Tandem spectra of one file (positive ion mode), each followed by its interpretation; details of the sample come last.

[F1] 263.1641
81.071 40 C6H9+
105.070 39 C8H9+
107.086 39 C8H11+
119.086 82 C9H11+
133.101 78 C10H13+
135.081 52 C9H11O+
147.080 118 C10H11O+
157.101 54 C12H13+
159.117 59 C12H15+
161.096 113 C11H13O+
185.132 49 C14H17+ (loss of C2H6O3)
189.091 95 C12H13O2+ (loss of C4H10O)
203.107 297 C13H15O2+ (loss of C3H8O)
203.143 91 C14H19O+ (loss of C2H4O2)
207.101 90 C12H15O3+ (loss of C4H8)
245.117 42
245.153 110 C16H21O2+ (loss of H2O)
263.164 999 C16H23O3+ (precursor)
-> Ion formula C16H23O3+; adduct and structure open. Estimated probability 1.00. Observed at 8.2 min.

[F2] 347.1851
121.029 308 C7H5O2+
144.066 264
145.101 254
157.101 268 C12H13+
159.117 313 C12H15+
171.117 286 C13H15+
173.096 260 C12H13O+
199.112 280 C14H15O+
255.138 310 C17H19O2+ (loss of C3H8O3)
269.154 426 C18H21O2+ (loss of C2H6O3)
283.169 435 C19H23O2+ (loss of CH2O2 + H2O)
287.129 296 C17H19O4+ (loss of C3H8O)
287.164 357 C18H23O3+ (loss of C2H4O2)
301.180 375 C19H25O3+ (loss of CH2O2)
311.164 380
329.138 272
329.175 760 C20H25O4+ (loss of H2O)
347.185 999 C20H27O5+ (precursor)
-> Ion formula C20H27O5+; adduct and structure open. Estimated probability 0.99. Observed at 8.2 min.

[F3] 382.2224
107.086 259 C8H11+
259.169 275 C17H23O2+
269.154 262 C18H21O2+
273.114 287
287.128 273 C17H19O4+ (loss of C3H13NO2)
287.164 547 C18H23O3+ (loss of C2H9NO3)
301.180 469 C19H25O3+ (loss of CH7NO3)
305.138 283 C17H21O5+ (loss of C3H11NO)
305.175 258 C18H25O4+ (loss of C2H7NO2)
315.159 357 C19H23O4+ (loss of CH9NO2)
319.154 279
319.191 505 C19H27O4+ (loss of CH5NO2)
329.175 471 C20H25O4+ (loss of 2 H2O + NH3)
333.133 347
333.170 414 C19H25O5+ (loss of CH7NO)
347.186 999 C20H27O5+ (loss of H2O + NH3)
365.158 414
365.196 598 C20H29O6+ (loss of NH3)
-> C20H32NO6+; most likely C20H28O6 as [M+NH4]+. No structure assigned. Estimated probability 0.97. Observed at 8.4 min.

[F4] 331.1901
133.101 220 C10H13+
135.081 241 C9H11O+
143.086 226 C11H11+
145.101 254
149.096 250 C10H13O+
157.101 236 C12H13+
161.096 219 C11H13O+
169.101 253 C13H13+
183.117 241 C14H15+
203.107 286 C13H15O2+
211.112 258 C15H15O+
225.128 225 C16H17O+
253.122 224 C17H17O2+ (loss of C3H10O2)
271.134 289 C17H19O3+ (loss of C3H8O)
285.185 282 C19H25O2+ (loss of CH2O2)
313.143 279
313.180 523 C20H25O3+ (loss of H2O)
331.191 999 C20H27O4+ (precursor)
-> Ion formula C20H27O4+; adduct and structure open. Estimated probability 1.00. Observed at 8.4 min.

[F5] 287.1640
83.050 227 C5H7O+
85.029 130 C4H5O2+
107.086 134 C8H11+
119.086 135 C9H11+
149.096 130 C10H13O+
157.101 159 C12H13+
171.117 140 C13H15+
199.113 140 C14H15O+ (loss of C4H8O2)
205.122 147
223.114 200
227.107 202 C15H15O2+ (loss of C3H8O)
227.143 188 C16H19O+ (loss of C2H4O2)
241.121 139
241.159 170 C17H21O+ (loss of CH2O2)
245.153 186 C16H21O2+ (loss of C2H2O)
269.119 224
269.154 276 C18H21O2+ (loss of H2O)
287.165 999 C18H23O3+ (precursor)
-> Ion formula C18H23O3+; adduct and structure open. Estimated probability 0.99. Observed at 8.3 min.

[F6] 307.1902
86.097 288
95.086 252 C7H11+
97.065 290 C6H9O+
113.096 619 C7H13O+
145.101 186
155.107 999 C9H15O2+
159.117 220 C12H15+
173.096 195 C12H13O+
187.112 291 C13H15O+
201.127 181 C14H17O+
229.123 206 C15H17O2+ (loss of C3H10O2)
229.158 166
247.133 304 C15H19O3+ (loss of C3H8O)
261.184 188
271.169 196 C18H23O2+ (loss of 2 H2O)
275.128 175
289.180 393 C18H25O3+ (loss of H2O)
307.190 272 C18H27O4+ (precursor)
-> Formula only (level 4): ion C18H27O4+; adduct uncertain. Observed at 8.2 min.

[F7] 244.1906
81.070 66 C6H9+
83.086 83 C6H11+
93.070 74 C7H9+
97.065 43 C6H9O+
107.086 64 C8H11+
121.101 49 C9H13+
149.133 289 C11H17+ (loss of C2H9NO3)
159.117 67 C12H15+ (loss of CH11NO3)
166.159 221 C11H20N+ (loss of C2H6O3)
167.143 139 C11H19O+ (loss of C2H7NO2)
177.127 42 C12H17O+ (loss of CH9NO2)
184.170 53 C11H22NO+ (loss of C2H4O2)
194.154 99 C12H20NO+ (loss of CH6O2)
209.154 42 C13H21O2+ (loss of H2O + NH3)
212.165 999 C12H22NO2+ (loss of CH4O)
-> C13H26NO3+; most likely C13H25NO3 as [M+H]+. No structure assigned. Class: Fatty Acyls. Estimated probability 1.00. Observed at 8.3 min.

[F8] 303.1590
119.086 210 C9H11+
133.101 385 C10H13+
145.101 191
157.101 229 C12H13+
159.117 177 C12H15+
171.117 215 C13H15+
173.096 173 C12H13O+
187.112 204 C13H15O+
197.133 233 C15H17+
211.112 171 C15H15O+ (loss of C3H8O3)
225.128 184 C16H17O+ (loss of C2H6O3)
229.122 182
239.144 176 C17H19O+ (loss of CH2O2 + H2O)
243.138 358 C16H19O2+ (loss of C2H4O2)
257.154 438 C17H21O2+ (loss of CH2O2)
285.149 460 C18H21O3+ (loss of H2O)
285.185 289
303.159 999 C18H23O4+ (precursor)
-> Ion formula C18H23O4+; adduct and structure open. Estimated probability 1.00. Observed at 8.3 min.

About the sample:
Source given for the study: environmental samples
MS platform: Q Exactive
Preparation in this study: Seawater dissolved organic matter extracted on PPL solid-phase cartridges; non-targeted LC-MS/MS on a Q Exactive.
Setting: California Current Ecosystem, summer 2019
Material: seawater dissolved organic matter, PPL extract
Extract: PPL solid-phase extraction
Study: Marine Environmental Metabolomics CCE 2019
